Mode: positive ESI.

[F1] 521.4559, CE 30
strong (>30%): 57.0700 [C4H9+] 67.0541 [C5H7+] 69.0699 [C5H9+] 71.0853 [C5H11+] 81.0696 [C6H9+] 83.0852 [C6H11+] 85.1011 [C6H13+] 95.0853 [C7H11+] 97.1010 [C7H13+] 109.1010 [C8H13+] 121.1011 [C9H13+] 123.1163 [C9H15+] 135.1164 [C10H15+] 521.4547 [C33H61O4+ (precursor)]
medium (5-30%): 55.0543 [C4H7+] 92.0082 92.0141 93.0696 [C7H9+] 107.0856 [C8H11+] 111.0806 [C7H11O+] 111.1166 [C8H15+] 137.1321 [C10H17+]
Interpretation: Ion formula C33H61O4+; adduct and structure open. Class: Glycerolipids. RT 24.9 min.

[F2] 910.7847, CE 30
strong (>30%): 81.0697 [C6H9+] 95.0853 [C7H11+] 109.1009 [C8H13+] 565.5173 [C36H69O4+]
medium (5-30%): 67.0542 [C5H7+] 71.0853 [C5H11+] 79.0540 [C6H7+] 83.0853 [C6H11+] 85.1010 [C6H13+] 91.0541 [C7H7+] 92.0087 93.0699 [C7H9+] 97.1010 [C7H13+] 117.0697 [C9H9+] 121.1006 [C9H13+] 123.1167 [C9H15+] 131.0849 [C10H11+] 159.1166 [C12H15+] 293.2246 313.2720 [C19H37O3+] 623.5021 [C41H67O4+] 637.5193 [C42H69O4+]
Interpretation: [M+NH4]+ of TG 55:6, C58H100O6 (rule-based lipid annotation). Sum composition; the individual chains are not resolved. RT 25.3 min.

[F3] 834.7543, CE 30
strong (>30%): 69.0698 [C5H9+] 81.0696 [C6H9+] 83.0852 [C6H11+] 95.0852 [C7H11+] 97.1010 [C7H13+] 109.1010 [C8H13+] 121.1010 [C9H13+] 535.4709 [C34H63O4+] 549.4835 561.4871 [C36H65O4+] 563.5002 575.4985
medium (5-30%): 67.0541 [C5H7+] 71.0853 [C5H11+] 85.1010 [C6H13+] 93.0695 [C7H9+] 111.1166 [C8H15+] 123.1164 [C9H15+] 135.1165 [C10H15+] 149.1316 [C11H17+] 237.2213 [C16H29O+] 547.4720 [C35H63O4+]
Interpretation: Lipid: TG 49:2 (C52H96O6, [M+NH4]+). Sum composition; the individual chains are not resolved. RT 25.1 min.

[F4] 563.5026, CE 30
strong (>30%): 57.0700 [C4H9+] 67.0540 [C5H7+] 69.0698 [C5H9+] 71.0853 [C5H11+] 81.0695 [C6H9+] 83.0852 [C6H11+] 95.0853 [C7H11+] 97.1010 [C7H13+] 109.1009 [C8H13+] 563.4995 [C36H67O4+ (precursor)]
medium (5-30%): 55.0544 [C4H7+] 85.1011 [C6H13+] 93.0696 [C7H9+] 107.0855 [C8H11+] 111.1163 [C8H15+] 121.1009 [C9H13+] 123.1165 [C9H15+] 135.1166 [C10H15+] 137.1317 [C10H17+] 149.1320 [C11H17+] 219.2099 [C16H27+] 237.2210 [C16H29O+]
Interpretation: Ion formula C36H67O4+; adduct and structure open. Class: Glycerolipids. RT 24.9 min.

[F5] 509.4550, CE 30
strong (>30%): 57.0699 [C4H9+] 71.0853 [C5H11+] 81.0699 [C6H9+] 85.1011 [C6H13+] 92.0099 95.0853 [C7H11+] 109.1011 [C8H13+] 509.4560 [C32H61O4+ (precursor)]
medium (5-30%): 67.0540 [C5H7+] 69.0699 [C5H9+] 75.0260 83.0855 [C6H11+] 93.0367 97.1012 [C7H13+] 99.1169 [C7H15+] 111.1166 [C8H15+] 123.1166 [C9H15+] 137.1322 [C10H17+] 211.2053 [C14H27O+] 225.2205 [C15H29O+] 374.8000 483.1308
Interpretation: Best ion formula, uncertain: C32H61O4+. RT 25.2 min.

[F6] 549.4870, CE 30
strong (>30%): 55.0543 [C4H7+] 57.0700 [C4H9+] 67.0542 [C5H7+] 69.0698 [C5H9+] 71.0853 [C5H11+] 81.0696 [C6H9+] 83.0856 [C6H11+] 85.1010 [C6H13+] 95.0853 [C7H11+] 97.1010 [C7H13+] 109.1010 [C8H13+] 121.1011 [C9H13+] 549.4839 [C35H65O4+ (precursor)]
medium (5-30%): 79.0540 [C6H7+] 92.0082 93.0697 [C7H9+] 107.0856 [C8H11+] 111.1166 [C8H15+] 123.1165 [C9H15+] 135.1167 [C10H15+] 137.1322 [C10H17+] 237.2213 [C16H29O+]
Interpretation: Ion formula C35H65O4+; adduct and structure open. Class: Glycerolipids. RT 24.8 min.

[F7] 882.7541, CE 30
strong (>30%): 95.0853 [C7H11+] 537.4860 [C34H65O4+]
medium (5-30%): 67.0541 [C5H7+] 69.0698 [C5H9+] 71.0853 [C5H11+] 81.0697 [C6H9+] 83.0855 [C6H11+] 85.1010 [C6H13+] 91.0540 [C7H7+] 92.0091 93.0696 [C7H9+] 97.1008 [C7H13+] 105.0694 [C8H9+] 109.1013 [C8H13+] 117.0697 [C9H9+] 119.0850 [C9H11+] 123.1165 [C9H15+] 143.0845 [C11H11+] 157.1013 [C12H13+] 239.2361 [C16H31O+] 609.4869 [C40H65O4+] 623.5032 [C41H67O4+]
Interpretation: Best ion formula, uncertain: C56H100NO6+. RT 24.8 min.

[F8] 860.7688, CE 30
strong (>30%): 67.0541 [C5H7+] 69.0699 [C5H9+] 81.0696 [C6H9+] 83.0853 [C6H11+] 95.0853 [C7H11+] 97.1010 [C7H13+] 109.1011 [C8H13+] 121.1009 [C9H13+] 135.1166 [C10H15+] 561.4878 [C36H65O4+] 575.4995 589.5180 [C38H69O4+]
medium (5-30%): 79.0538 [C6H7+] 93.0697 [C7H9+] 107.0853 [C8H11+] 111.1167 [C8H15+] 123.1165 [C9H15+] 137.1320 [C10H17+] 149.1318 [C11H17+] 237.2204 [C16H29O+] 251.2354 [C17H31O+] 265.2513 [C18H33O+]
Interpretation: triacylglycerol; TG 51:3; C54H98O6; [M+NH4]+. Sum composition; the individual chains are not resolved. RT 25.1 min.

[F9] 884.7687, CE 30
strong (>30%): 67.0541 [C5H7+] 69.0698 [C5H9+] 71.0854 [C5H11+] 81.0697 [C6H9+] 83.0853 [C6H11+] 91.0538 [C7H7+] 95.0853 [C7H11+] 109.1010 [C8H13+] 119.0856 [C9H11+] 121.1008 [C9H13+] 133.1005 [C10H13+] 203.1785 [C15H23+] 563.5005 [C36H67O4+]
medium (5-30%): 85.1009 [C6H13+] 93.0696 [C7H9+] 97.1010 [C7H13+] 105.0692 [C8H9+] 117.0693 [C9H9+] 135.1167 [C10H15+] 269.2247 313.2719 537.4840
Interpretation: Best ion formula, uncertain: C56H102NO6+. RT 25.0 min.

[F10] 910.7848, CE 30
strong (>30%): 67.0540 [C5H7+] 69.0698 [C5H9+] 81.0696 [C6H9+] 83.0851 [C6H11+] 91.0541 [C7H7+] 93.0696 [C7H9+] 95.0851 [C7H11+] 105.0695 [C8H9+] 107.0851 [C8H11+] 109.1010 [C8H13+] 119.0855 [C9H11+] 121.1010 [C9H13+] 135.1166 [C10H15+] 563.4998 589.5160 [C38H69O4+]
medium (5-30%): 79.0539 [C6H7+] 92.0100 97.1011 [C7H13+] 117.0699 [C9H9+] 133.1005 [C10H13+] 145.1004 [C11H13+] 625.5151
Interpretation: triacylglycerol; TG 55:6; C58H100O6; [M+NH4]+. Only the total of carbons and double bonds is known. RT 24.9 min.

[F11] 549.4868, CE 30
strong (>30%): 57.0701 [C4H9+] 67.0542 [C5H7+] 69.0698 [C5H9+] 71.0852 [C5H11+] 81.0696 [C6H9+] 83.0854 [C6H11+] 85.1009 [C6H13+] 95.0852 [C7H11+] 97.1009 [C7H13+] 109.1009 [C8H13+] 121.1009 [C9H13+] 549.4824 [C35H65O4+ (precursor)]
medium (5-30%): 55.0544 [C4H7+] 92.0099 93.0695 [C7H9+] 107.0855 [C8H11+] 111.1170 [C8H15+] 123.1164 [C9H15+] 135.1165 [C10H15+] 137.1319 [C10H17+] 237.2211 [C16H29O+] 239.2365 [C16H31O+]
Interpretation: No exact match. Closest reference: DG 34:1 ([M+H-H2O]+ 577.5190), shifted by -28.0313 (-C2H4). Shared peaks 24, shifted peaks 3. Ion formula C35H65O4+. RT 25.2 min.

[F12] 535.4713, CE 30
strong (>30%): 57.0700 [C4H9+] 67.0540 [C5H7+] 69.0699 [C5H9+] 71.0853 [C5H11+] 81.0696 [C6H9+] 83.0852 [C6H11+] 85.1011 [C6H13+] 95.0852 [C7H11+] 97.1010 [C7H13+] 109.1010 [C8H13+] 121.1011 [C9H13+] 123.1166 [C9H15+] 535.4703 [C34H63O4+ (precursor)]
medium (5-30%): 55.0543 [C4H7+] 88.1121 93.0697 [C7H9+] 107.0855 [C8H11+] 111.1161 [C8H15+] 135.1170 [C10H15+] 137.1321 [C10H17+] 149.1319 [C11H17+] 237.2198 [C16H29O+]
Interpretation: Ion formula C34H63O4+; adduct and structure open. Class: Glycerolipids. RT 25.2 min.

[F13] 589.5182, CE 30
strong (>30%): 55.0545 [C4H7+] 67.0542 [C5H7+] 69.0698 [C5H9+] 81.0697 [C6H9+] 83.0855 [C6H11+] 95.0854 [C7H11+] 97.1010 [C7H13+] 109.1006 [C8H13+] 121.1011 [C9H13+] 135.1161 [C10H15+] 589.5143 [C38H69O4+ (precursor)]
medium (5-30%): 52.9546 57.0701 [C4H9+] 93.0699 [C7H9+] 107.0853 [C8H11+] 123.1164 [C9H15+] 145.9042 149.9001 322.0897 446.9151 454.8979
Interpretation: Ion formula C38H69O4+; adduct and structure open. Class: Glycerolipids. May be an in-source fragment of F8. RT 25.1 min.

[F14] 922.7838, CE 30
strong (>30%): 67.0540 [C5H7+] 69.0698 [C5H9+] 81.0697 [C6H9+] 83.0853 [C6H11+] 92.0107 93.0697 [C7H9+] 95.0856 [C7H11+] 109.1011 [C8H13+] 121.1011 [C9H13+] 131.0854 [C10H11+] 135.1167 [C10H15+] 575.4985 623.4969
medium (5-30%): 91.0540 [C7H7+] 105.0694 [C8H9+] 107.0856 [C8H11+] 117.0694 [C9H9+] 119.0853 [C9H11+] 129.0702 [C10H9+] 145.1010 [C11H13+] 173.1329 [C13H17+] 339.2894 [C21H39O3+]
Interpretation: Best ion formula, uncertain: C59H104NO6+. RT 24.6 min.

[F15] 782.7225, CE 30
strong (>30%): 57.0699 [C4H9+] 71.0853 [C5H11+] 81.0696 [C6H9+] 85.1010 [C6H13+] 95.0852 [C7H11+] 109.1009 [C8H13+] 509.4543 [C32H61O4+] 523.4711 [C33H63O4+] 537.4857 [C34H65O4+]
medium (5-30%): 55.0542 [C4H7+] 67.0540 [C5H7+] 69.0698 [C5H9+] 83.0852 [C6H11+] 97.1011 [C7H13+] 111.1166 [C8H15+] 123.1165 [C9H15+] 137.1322 [C10H17+] 211.2045 [C14H27O+] 225.2202 [C15H29O+] 239.2350 551.5048
weak (<5%): 99.1165
Interpretation: [M+NH4]+ of TG 45:0, C48H92O6 (rule-based lipid annotation). Only the total of carbons and double bonds is known. RT 25.2 min.

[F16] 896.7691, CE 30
strong (>30%): 71.0854 [C5H11+] 81.0696 [C6H9+] 85.1010 [C6H13+] 95.0853 [C7H11+] 109.1012 [C8H13+] 551.5031 [C35H67O4+] 623.4999
medium (5-30%): 67.0541 [C5H7+] 69.0698 [C5H9+] 79.0540 [C6H7+] 83.0854 [C6H11+] 91.0543 [C7H7+] 93.0696 [C7H9+] 97.1011 [C7H13+] 105.0696 [C8H9+] 117.0694 [C9H9+] 121.1010 [C9H13+] 123.1167 [C9H15+] 131.0850 [C10H11+] 145.1005 [C11H13+] 239.2355 [C16H31O+] 313.2738 [C19H37O3+]
Interpretation: Level 3: TG 54:6 | C57H98O6 | [M+NH4]+. RT 25.1 min.

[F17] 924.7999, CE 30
strong (>30%): 67.0541 [C5H7+] 69.0697 [C5H9+] 81.0696 [C6H9+] 83.0854 [C6H11+] 91.0540 [C7H7+] 93.0696 [C7H9+] 95.0854 [C7H11+] 109.1010 [C8H13+] 119.0854 [C9H11+] 121.1011 [C9H13+] 131.0850 [C10H11+] 339.2898 577.5172 [C37H69O4+] 603.5330 [C39H71O4+] 625.5170 [C41H69O4+]
medium (5-30%): 71.0853 [C5H11+] 79.0540 [C6H7+] 105.0695 [C8H9+] 133.1008 [C10H13+] 135.1167 [C10H15+] 203.1797 [C15H23+] 651.5259
Interpretation: triacylglycerol; TG 56:6; C59H102O6; [M+NH4]+. RT 25.3 min.

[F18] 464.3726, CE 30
strong (>30%): 74.0964 [C4H12N+]
weak (<5%): 57.0699 92.0073 92.0137 149.0231
Interpretation: Best ion formula, uncertain: C28H50NO4+. RT 25.0 min.

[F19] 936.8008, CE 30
strong (>30%): 81.0696 [C6H9+] 95.0853 [C7H11+] 591.5319 [C38H71O4+]
medium (5-30%): 67.0542 [C5H7+] 69.0696 [C5H9+] 71.0853 [C5H11+] 83.0856 [C6H11+] 91.0541 [C7H7+] 92.0079 93.0696 [C7H9+] 97.1010 [C7H13+] 107.0845 [C8H11+] 109.1010 [C8H13+] 117.0694 [C9H9+] 119.0848 [C9H11+] 121.1012 [C9H13+] 138.0521 227.1804 386.0647 445.9763 637.5119 649.5178 [C43H69O4+]
Interpretation: Likely formula C60H102O6 ([M+NH4]+, ion C60H106NO6+). Class: Glycerolipids. RT 25.2 min.

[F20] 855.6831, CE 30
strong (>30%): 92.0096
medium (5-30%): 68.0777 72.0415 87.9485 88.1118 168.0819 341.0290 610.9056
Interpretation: Best ion formula, uncertain: C52H96KO6+. RT 25.1 min.

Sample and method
Organism: Mus musculus
Mass spectrometer: Thermo Q Exactive Orbitrap
Sample metadata: genotype: wild type; time: 96 h; material: differentiated adipocytes (cultured cells); treatment: branched-chain fatty acid mix (iso-FA 16:0, iso-FA 17:0, anteiso-FA 17:0); dose: 100 uM; strain: 3T3-L1
Study: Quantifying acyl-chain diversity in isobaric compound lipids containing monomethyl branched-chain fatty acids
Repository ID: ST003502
